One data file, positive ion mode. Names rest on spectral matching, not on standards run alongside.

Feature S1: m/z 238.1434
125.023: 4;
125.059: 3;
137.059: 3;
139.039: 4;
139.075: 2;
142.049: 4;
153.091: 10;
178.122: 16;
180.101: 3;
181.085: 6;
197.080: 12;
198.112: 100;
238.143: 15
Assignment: Ion formula C13H20NO3+; adduct and structure open. Eluted at 5.0 min.
Peak formulas, by exact mass: 153.091 C9H13O2+ | 178.122 C11H16NO+ | 181.085 C10H13O3+ | 198.112 C10H16NO3+ | 238.143 C13H20NO3+ (precursor)

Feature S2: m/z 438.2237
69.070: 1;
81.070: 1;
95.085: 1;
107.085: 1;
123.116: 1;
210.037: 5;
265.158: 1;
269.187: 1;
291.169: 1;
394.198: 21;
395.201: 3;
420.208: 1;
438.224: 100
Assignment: C24H33NNaO5+; most likely C24H33NO5 as [M+Na]+. No structure assigned. Eluted at 5.1 min.
Peak formulas, by exact mass: 81.070 C6H9+ | 210.037 C7H9NNaO5+ | 394.198 C22H29NNaO4+ | 438.224 C24H33NNaO5+ (precursor)

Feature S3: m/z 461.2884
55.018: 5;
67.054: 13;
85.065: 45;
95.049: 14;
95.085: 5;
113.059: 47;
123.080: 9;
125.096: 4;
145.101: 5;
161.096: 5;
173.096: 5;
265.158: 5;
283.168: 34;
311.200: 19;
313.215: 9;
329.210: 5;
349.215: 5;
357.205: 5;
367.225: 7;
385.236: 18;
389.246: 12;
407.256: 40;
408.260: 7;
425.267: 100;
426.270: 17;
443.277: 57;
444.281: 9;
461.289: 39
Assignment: Ion formula C27H41O6+; adduct and structure open. Eluted at 5.2 min.
Peak formulas, by exact mass: 55.018 C3H3O+ | 67.054 C5H7+ | 85.065 C5H9O+ | 95.049 C6H7O+ | 95.085 C7H11+ | 113.059 C6H9O2+ | 123.080 C8H11O+ | 125.096 C8H13O+ | 145.101 C11H13+ | 161.096 C11H13O+ | 173.096 C12H13O+ | 283.168 C19H23O2+ | 311.200 C21H27O2+ | 313.215 C21H29O2+ | 329.210 C21H29O3+ | 349.215 C24H29O2+ | 357.205 C22H29O4+ | 367.225 C24H31O3+ | 385.236 C24H33O4+ | 389.246 C27H33O2+ | 407.256 C27H35O3+ | 425.267 C27H37O4+ | 443.277 C27H39O5+ | 461.289 C27H41O6+ (precursor)

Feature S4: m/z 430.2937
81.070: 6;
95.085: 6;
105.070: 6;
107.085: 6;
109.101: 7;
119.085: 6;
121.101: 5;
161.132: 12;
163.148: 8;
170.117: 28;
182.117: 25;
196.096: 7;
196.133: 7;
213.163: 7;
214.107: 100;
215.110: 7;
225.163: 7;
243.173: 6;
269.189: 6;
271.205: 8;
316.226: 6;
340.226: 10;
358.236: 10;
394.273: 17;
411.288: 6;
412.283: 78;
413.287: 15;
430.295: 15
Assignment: [M+H]+ of C26H39NO4; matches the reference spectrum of CCC(C)c1c(O)c(C(=O)C2C3C(C)CC(C)CC3C=CC2C2(C)OC2C)c(O)n1C. Eluted at 5.2 min.
Peak formulas, by exact mass: 81.070 C6H9+ | 95.085 C7H11+ | 105.070 C8H9+ | 107.085 C8H11+ | 109.101 C8H13+ | 119.085 C9H11+ | 161.132 C12H17+ | 163.148 C12H19+ | 170.117 C9H16NO2+ from *c1c(O)c(C(C)CC)n(C)c1O | 182.117 C10H16NO2+ | 196.096 C10H14NO3+ from *C(=O)c1c(O)c(C(C)CC)n(C)c1O | 196.133 C11H18NO2+ | 213.163 C16H21+ | 214.107 C10H16NO4+ | 225.163 C17H21+ | 243.173 C17H23O+ | 316.226 C20H30NO2+ | 340.226 C22H30NO2+ | 358.236 C22H32NO3+ from *C1C=CC2CC(C)CC(C)C2C1C(=O)c1c(O)c(C(C)CC)n(C)c1O | 394.273 C26H36NO2+ | 412.283 C26H38NO3+ | 430.295 C26H40NO4+ (precursor)

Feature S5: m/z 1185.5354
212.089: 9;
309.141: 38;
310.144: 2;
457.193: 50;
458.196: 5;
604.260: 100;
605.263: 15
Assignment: Unknown. Eluted at 5.2 min.

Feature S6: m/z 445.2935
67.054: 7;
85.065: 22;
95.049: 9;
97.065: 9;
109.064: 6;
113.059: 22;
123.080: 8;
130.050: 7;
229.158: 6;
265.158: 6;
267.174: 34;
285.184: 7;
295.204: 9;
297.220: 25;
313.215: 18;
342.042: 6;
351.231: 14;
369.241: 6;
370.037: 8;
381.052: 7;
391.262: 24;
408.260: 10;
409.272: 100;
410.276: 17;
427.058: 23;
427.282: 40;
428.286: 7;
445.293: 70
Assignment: Ion formula C27H41O5+; adduct and structure open. Eluted at 5.2 min.
Peak formulas, by exact mass: 67.054 C5H7+ | 85.065 C5H9O+ | 95.049 C6H7O+ | 97.065 C6H9O+ | 109.064 C7H9O+ | 113.059 C6H9O2+ | 123.080 C8H11O+ | 229.158 C16H21O+ | 267.174 C19H23O+ | 285.184 C19H25O2+ | 295.204 C21H27O+ | 297.220 C21H29O+ | 313.215 C21H29O2+ | 351.231 C24H31O2+ | 369.241 C24H33O3+ | 391.262 C27H35O2+ | 409.272 C27H37O3+ | 427.282 C27H39O4+ | 445.293 C27H41O5+ (precursor)

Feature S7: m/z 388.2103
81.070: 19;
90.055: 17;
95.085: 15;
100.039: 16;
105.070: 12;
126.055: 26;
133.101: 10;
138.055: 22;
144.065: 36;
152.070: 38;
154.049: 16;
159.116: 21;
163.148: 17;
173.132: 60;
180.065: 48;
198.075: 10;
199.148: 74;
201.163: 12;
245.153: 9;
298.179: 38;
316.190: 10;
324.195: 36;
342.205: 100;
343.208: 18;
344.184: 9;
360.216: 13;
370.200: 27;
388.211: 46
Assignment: Ion formula C22H30NO5+; adduct and structure open. Eluted at 5.3 min.
Peak formulas, by exact mass: 81.070 C6H9+ | 90.055 C3H8NO2+ | 95.085 C7H11+ | 100.039 C4H6NO2+ | 105.070 C8H9+ | 126.055 C6H8NO2+ | 133.101 C10H13+ | 138.055 C7H8NO2+ | 144.065 C6H10NO3+ | 152.070 C8H10NO2+ | 154.049 C7H8NO3+ | 159.116 C12H15+ | 163.148 C12H19+ | 173.132 C13H17+ | 180.065 C9H10NO3+ | 198.075 C9H12NO4+ | 199.148 C15H19+ | 201.163 C15H21+ | 245.153 C16H21O2+ | 298.179 C19H24NO2+ | 316.190 C19H26NO3+ | 324.195 C21H26NO2+ | 342.205 C21H28NO3+ | 344.184 C20H26NO4+ | 360.216 C21H30NO4+ | 370.200 C22H28NO4+ | 388.211 C22H30NO5+ (precursor)

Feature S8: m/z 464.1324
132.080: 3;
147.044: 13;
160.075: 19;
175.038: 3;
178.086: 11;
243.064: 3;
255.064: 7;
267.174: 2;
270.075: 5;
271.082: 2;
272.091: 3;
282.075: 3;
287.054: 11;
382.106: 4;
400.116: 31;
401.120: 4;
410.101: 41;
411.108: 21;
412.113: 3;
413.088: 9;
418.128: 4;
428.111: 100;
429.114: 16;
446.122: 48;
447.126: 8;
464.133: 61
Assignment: Ion formula C25H22NO8+; adduct and structure open. Eluted at 5.3 min.
Peak formulas, by exact mass: 147.044 C9H7O2+ | 160.075 C10H10NO+ | 178.086 C10H12NO2+ | 255.064 C15H11O4+ | 270.075 C15H12NO4+ | 287.054 C15H11O6+ | 400.116 C24H18NO5+ | 410.101 C25H16NO5+ | 411.108 C22H19O8+ | 428.111 C25H18NO6+ | 446.122 C25H20NO7+ | 464.133 C25H22NO8+ (precursor)

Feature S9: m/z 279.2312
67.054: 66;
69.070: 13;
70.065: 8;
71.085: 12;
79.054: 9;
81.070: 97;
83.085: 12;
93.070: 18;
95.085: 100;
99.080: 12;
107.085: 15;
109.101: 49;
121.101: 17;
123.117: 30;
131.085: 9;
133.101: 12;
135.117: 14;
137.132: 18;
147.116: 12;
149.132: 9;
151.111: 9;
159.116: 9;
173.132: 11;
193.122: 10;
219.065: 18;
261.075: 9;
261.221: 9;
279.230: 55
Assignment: Ion formula C18H31O2+; adduct and structure open. Eluted at 5.3 min.
Peak formulas, by exact mass: 67.054 C5H7+ | 69.070 C5H9+ | 71.085 C5H11+ | 79.054 C6H7+ | 81.070 C6H9+ | 83.085 C6H11+ | 93.070 C7H9+ | 95.085 C7H11+ | 99.080 C6H11O+ | 107.085 C8H11+ | 109.101 C8H13+ | 123.117 C9H15+ | 131.085 C10H11+ | 133.101 C10H13+ | 135.117 C10H15+ | 137.132 C10H17+ | 147.116 C11H15+ | 149.132 C11H17+ | 151.111 C10H15O+ | 193.122 C12H17O2+ | 261.221 C18H29O+ | 279.230 C18H31O2+ (precursor)

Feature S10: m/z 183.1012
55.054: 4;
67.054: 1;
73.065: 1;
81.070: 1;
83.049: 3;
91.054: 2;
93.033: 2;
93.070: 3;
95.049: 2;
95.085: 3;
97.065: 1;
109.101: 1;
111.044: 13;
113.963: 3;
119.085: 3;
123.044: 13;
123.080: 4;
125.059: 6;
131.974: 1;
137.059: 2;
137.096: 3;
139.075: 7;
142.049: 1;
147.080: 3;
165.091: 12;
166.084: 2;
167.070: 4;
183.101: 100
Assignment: C10H15O3+; most likely C10H14O3 as [M+H]+. No structure assigned. Eluted at 5.4 min.
Peak formulas, by exact mass: 55.054 C4H7+ | 67.054 C5H7+ | 73.065 C4H9O+ | 81.070 C6H9+ | 83.049 C5H7O+ | 91.054 C7H7+ | 93.033 C6H5O+ | 93.070 C7H9+ | 95.049 C6H7O+ | 95.085 C7H11+ | 97.065 C6H9O+ | 109.101 C8H13+ | 111.044 C6H7O2+ | 119.085 C9H11+ | 123.044 C7H7O2+ | 123.080 C8H11O+ | 125.059 C7H9O2+ | 137.059 C8H9O2+ | 137.096 C9H13O+ | 139.075 C8H11O2+ | 147.080 C10H11O+ | 165.091 C10H13O2+ | 167.070 C9H11O3+ | 183.101 C10H15O3+ (precursor)

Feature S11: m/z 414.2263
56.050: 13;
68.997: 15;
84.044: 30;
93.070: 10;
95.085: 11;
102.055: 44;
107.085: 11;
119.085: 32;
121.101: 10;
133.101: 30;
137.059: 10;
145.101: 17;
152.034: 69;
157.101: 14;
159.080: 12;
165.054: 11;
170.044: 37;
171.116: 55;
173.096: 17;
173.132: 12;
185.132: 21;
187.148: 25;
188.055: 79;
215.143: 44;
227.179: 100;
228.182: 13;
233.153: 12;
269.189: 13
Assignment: Ion formula C24H32NO5+; adduct and structure open. Eluted at 5.4 min.
Peak formulas, by exact mass: 56.050 C3H6N+ | 68.997 C3HO2+ | 84.044 C4H6NO+ | 93.070 C7H9+ | 95.085 C7H11+ | 102.055 C4H8NO2+ | 107.085 C8H11+ | 119.085 C9H11+ | 133.101 C10H13+ | 137.059 C8H9O2+ | 145.101 C11H13+ | 152.034 C7H6NO3+ | 157.101 C12H13+ | 159.080 C11H11O+ | 165.054 C9H9O3+ | 170.044 C7H8NO4+ | 171.116 C13H15+ | 173.096 C12H13O+ | 173.132 C13H17+ | 185.132 C14H17+ | 187.148 C14H19+ | 188.055 C7H10NO5+ | 215.143 C15H19O+ | 227.179 C17H23+ | 233.153 C15H21O2+ | 269.189 C19H25O+

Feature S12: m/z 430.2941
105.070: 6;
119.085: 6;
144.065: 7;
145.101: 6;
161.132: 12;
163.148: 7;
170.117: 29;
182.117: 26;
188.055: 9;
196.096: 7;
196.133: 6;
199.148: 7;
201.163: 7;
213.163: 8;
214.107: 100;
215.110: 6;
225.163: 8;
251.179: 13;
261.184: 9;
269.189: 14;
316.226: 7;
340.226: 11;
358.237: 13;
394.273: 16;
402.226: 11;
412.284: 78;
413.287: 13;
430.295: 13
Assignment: Level 3: C26H39NO4 | [M+H]+ | CCC(C)c1c(O)c(C(=O)C2C3C(C)CC(C)CC3C=CC2C2(C)OC2C)c(O)n1C or isomer. Eluted at 5.4 min.
Peak formulas, by exact mass: 105.070 C8H9+ | 119.085 C9H11+ | 145.101 C11H13+ | 161.132 C12H17+ | 163.148 C12H19+ | 170.117 C9H16NO2+ | 182.117 C10H16NO2+ | 196.096 C10H14NO3+ | 196.133 C11H18NO2+ | 201.163 C15H21+ | 213.163 C16H21+ | 214.107 C10H16NO4+ | 225.163 C17H21+ | 261.184 C17H25O2+ | 316.226 C20H30NO2+ | 340.226 C22H30NO2+ | 358.237 C22H32NO3+ | 394.273 C26H36NO2+ | 412.284 C26H38NO3+ | 430.295 C26H40NO4+ (precursor)

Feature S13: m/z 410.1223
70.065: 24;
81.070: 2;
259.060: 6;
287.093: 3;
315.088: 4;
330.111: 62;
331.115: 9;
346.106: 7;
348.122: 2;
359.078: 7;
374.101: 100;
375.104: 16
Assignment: C22H20NO7+ fits the precursor and fragments; [M+H]+ of C22H19NO7. Structure not assigned. Eluted at 5.4 min.
Peak formulas, by exact mass: 70.065 C4H8N+ | 259.060 C14H11O5+ | 330.111 C21H16NO3+ | 346.106 C21H16NO4+ | 374.101 C22H16NO5+

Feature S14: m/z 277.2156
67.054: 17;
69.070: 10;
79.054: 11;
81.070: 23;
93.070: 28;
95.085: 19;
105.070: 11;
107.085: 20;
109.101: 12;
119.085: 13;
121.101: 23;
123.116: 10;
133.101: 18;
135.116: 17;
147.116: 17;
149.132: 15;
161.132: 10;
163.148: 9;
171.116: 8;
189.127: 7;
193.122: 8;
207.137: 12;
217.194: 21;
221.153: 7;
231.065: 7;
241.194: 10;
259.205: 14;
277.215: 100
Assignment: Ion formula C18H29O2+; adduct and structure open. Eluted at 5.4 min.
Peak formulas, by exact mass: 67.054 C5H7+ | 69.070 C5H9+ | 79.054 C6H7+ | 81.070 C6H9+ | 93.070 C7H9+ | 95.085 C7H11+ | 105.070 C8H9+ | 107.085 C8H11+ | 109.101 C8H13+ | 119.085 C9H11+ | 123.116 C9H15+ | 133.101 C10H13+ | 135.116 C10H15+ | 147.116 C11H15+ | 149.132 C11H17+ | 161.132 C12H17+ | 163.148 C12H19+ | 189.127 C13H17O+ | 193.122 C12H17O2+ | 207.137 C13H19O2+ | 217.194 C16H25+ | 221.153 C14H21O2+ | 241.194 C18H25+ | 259.205 C18H27O+ | 277.215 C18H29O2+ (precursor)

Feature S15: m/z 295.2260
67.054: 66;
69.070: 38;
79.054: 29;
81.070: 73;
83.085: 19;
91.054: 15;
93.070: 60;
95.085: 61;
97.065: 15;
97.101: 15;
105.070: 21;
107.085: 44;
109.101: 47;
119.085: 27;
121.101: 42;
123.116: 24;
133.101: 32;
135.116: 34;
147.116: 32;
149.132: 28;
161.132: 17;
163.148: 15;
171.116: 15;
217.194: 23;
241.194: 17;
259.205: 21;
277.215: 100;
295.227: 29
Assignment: Ion formula C18H31O3+; adduct and structure open. Eluted at 5.4 min.
Peak formulas, by exact mass: 67.054 C5H7+ | 69.070 C5H9+ | 79.054 C6H7+ | 81.070 C6H9+ | 83.085 C6H11+ | 91.054 C7H7+ | 93.070 C7H9+ | 95.085 C7H11+ | 97.065 C6H9O+ | 97.101 C7H13+ | 105.070 C8H9+ | 107.085 C8H11+ | 109.101 C8H13+ | 119.085 C9H11+ | 123.116 C9H15+ | 133.101 C10H13+ | 135.116 C10H15+ | 147.116 C11H15+ | 149.132 C11H17+ | 161.132 C12H17+ | 163.148 C12H19+ | 217.194 C16H25+ | 241.194 C18H25+ | 259.205 C18H27O+ | 277.215 C18H29O2+ | 295.227 C18H31O3+ (precursor)

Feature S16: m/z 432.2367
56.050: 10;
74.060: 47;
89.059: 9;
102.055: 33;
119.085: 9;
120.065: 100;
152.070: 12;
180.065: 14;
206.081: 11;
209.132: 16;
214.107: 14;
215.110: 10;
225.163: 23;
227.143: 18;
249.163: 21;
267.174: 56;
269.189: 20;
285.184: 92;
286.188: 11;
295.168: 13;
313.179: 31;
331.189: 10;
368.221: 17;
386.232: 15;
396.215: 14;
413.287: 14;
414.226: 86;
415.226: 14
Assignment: Ion formula C24H34NO6+; adduct and structure open. Eluted at 5.5 min.
Peak formulas, by exact mass: 56.050 C3H6N+ | 74.060 C3H8NO+ | 102.055 C4H8NO2+ | 119.085 C9H11+ | 120.065 C4H10NO3+ | 152.070 C8H10NO2+ | 180.065 C9H10NO3+ | 206.081 C11H12NO3+ | 209.132 C16H17+ | 214.107 C10H16NO4+ | 225.163 C17H21+ | 227.143 C16H19O+ | 249.163 C19H21+ | 267.174 C19H23O+ | 269.189 C19H25O+ | 285.184 C19H25O2+ | 295.168 C20H23O2+ | 313.179 C20H25O3+ | 331.189 C20H27O4+ | 368.221 C23H30NO3+ | 386.232 C23H32NO4+ | 396.215 C24H30NO4+ | 414.226 C24H32NO5+

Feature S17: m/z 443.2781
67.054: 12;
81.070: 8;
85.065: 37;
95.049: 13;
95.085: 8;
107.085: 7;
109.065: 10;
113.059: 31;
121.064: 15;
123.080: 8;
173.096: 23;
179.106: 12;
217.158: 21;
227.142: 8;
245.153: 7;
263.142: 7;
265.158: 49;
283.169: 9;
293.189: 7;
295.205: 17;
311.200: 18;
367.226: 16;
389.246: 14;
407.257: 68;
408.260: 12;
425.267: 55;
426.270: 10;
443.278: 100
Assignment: Ion formula C27H39O5+; adduct and structure open. Eluted at 5.5 min.
Peak formulas, by exact mass: 67.054 C5H7+ | 81.070 C6H9+ | 85.065 C5H9O+ | 95.049 C6H7O+ | 95.085 C7H11+ | 107.085 C8H11+ | 109.065 C7H9O+ | 113.059 C6H9O2+ | 121.064 C8H9O+ | 123.080 C8H11O+ | 173.096 C12H13O+ | 179.106 C11H15O2+ | 217.158 C15H21O+ | 227.142 C16H19O+ | 245.153 C16H21O2+ | 265.158 C19H21O+ | 283.169 C19H23O2+ | 293.189 C21H25O+ | 295.205 C21H27O+ | 311.200 C21H27O2+ | 367.226 C24H31O3+ | 389.246 C27H33O2+ | 407.257 C27H35O3+ | 425.267 C27H37O4+ | 443.278 C27H39O5+ (precursor)

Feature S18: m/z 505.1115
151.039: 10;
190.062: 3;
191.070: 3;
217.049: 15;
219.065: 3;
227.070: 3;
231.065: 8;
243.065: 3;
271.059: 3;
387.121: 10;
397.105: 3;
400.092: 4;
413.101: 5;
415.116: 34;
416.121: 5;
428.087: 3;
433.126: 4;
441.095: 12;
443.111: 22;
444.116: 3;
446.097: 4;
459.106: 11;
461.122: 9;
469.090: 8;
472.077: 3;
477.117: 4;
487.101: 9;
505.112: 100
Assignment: Ion formula C27H21O10+; adduct and structure open. Eluted at 5.5 min.
Peak formulas, by exact mass: 151.039 C8H7O3+ | 191.070 C11H11O3+ | 217.049 C12H9O4+ | 219.065 C12H11O4+ | 227.070 C14H11O3+ | 231.065 C13H11O4+ | 243.065 C14H11O4+ | 271.059 C15H11O5+ | 387.121 C24H19O5+ | 397.105 C25H17O5+ | 400.092 C24H16O6+• | 413.101 C25H17O6+ | 415.116 C25H19O6+ | 433.126 C25H21O7+ | 441.095 C26H17O7+ | 443.111 C26H19O7+ | 446.097 C25H18O8+• | 459.106 C26H19O8+ | 461.122 C26H21O8+ | 469.090 C27H17O8+ | 477.117 C26H21O9+ | 487.101 C27H19O9+ | 505.112 C27H21O10+ (precursor)

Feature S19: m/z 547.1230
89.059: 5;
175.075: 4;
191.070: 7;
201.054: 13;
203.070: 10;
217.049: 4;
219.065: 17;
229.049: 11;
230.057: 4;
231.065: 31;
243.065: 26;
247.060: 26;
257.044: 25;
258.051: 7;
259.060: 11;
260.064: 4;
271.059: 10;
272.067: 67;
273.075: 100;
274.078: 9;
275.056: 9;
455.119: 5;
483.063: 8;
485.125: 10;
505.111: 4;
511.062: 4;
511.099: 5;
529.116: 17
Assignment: C29H23O11+; most likely C29H22O11 as [M+H]+. No structure assigned. Eluted at 5.5 min.
Peak formulas, by exact mass: 89.059 C4H9O2+ | 191.070 C11H11O3+ | 201.054 C12H9O3+ | 203.070 C12H11O3+ | 217.049 C12H9O4+ | 219.065 C12H11O4+ | 229.049 C13H9O4+ | 231.065 C13H11O4+ | 243.065 C14H11O4+ | 247.060 C13H11O5+ | 257.044 C14H9O5+ | 259.060 C14H11O5+ | 271.059 C15H11O5+ | 272.067 C15H12O5+• | 273.075 C15H13O5+

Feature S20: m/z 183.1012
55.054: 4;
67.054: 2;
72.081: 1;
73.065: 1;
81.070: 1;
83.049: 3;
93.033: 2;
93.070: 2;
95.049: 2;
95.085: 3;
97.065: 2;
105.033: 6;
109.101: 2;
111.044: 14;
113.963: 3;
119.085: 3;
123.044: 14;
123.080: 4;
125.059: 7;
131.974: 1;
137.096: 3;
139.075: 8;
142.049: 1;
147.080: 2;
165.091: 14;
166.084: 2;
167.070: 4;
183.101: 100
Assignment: Ion formula C10H15O3+; adduct and structure open. Eluted at 5.5 min.
Peak formulas, by exact mass: 55.054 C4H7+ | 67.054 C5H7+ | 73.065 C4H9O+ | 81.070 C6H9+ | 83.049 C5H7O+ | 93.033 C6H5O+ | 93.070 C7H9+ | 95.049 C6H7O+ | 95.085 C7H11+ | 97.065 C6H9O+ | 105.033 C7H5O+ | 109.101 C8H13+ | 111.044 C6H7O2+ | 119.085 C9H11+ | 123.044 C7H7O2+ | 123.080 C8H11O+ | 125.059 C7H9O2+ | 137.096 C9H13O+ | 139.075 C8H11O2+ | 147.080 C10H11O+ | 165.091 C10H13O2+ | 167.070 C9H11O3+ | 183.101 C10H15O3+ (precursor)

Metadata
Organism: Alternaria
Acquired on: Q Exactive
Extract: ethyl acetate
Material: fungal culture extract
Method: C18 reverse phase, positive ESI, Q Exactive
Time: 3 weeks
Title: Chemical and Genetic Fungal Diversity
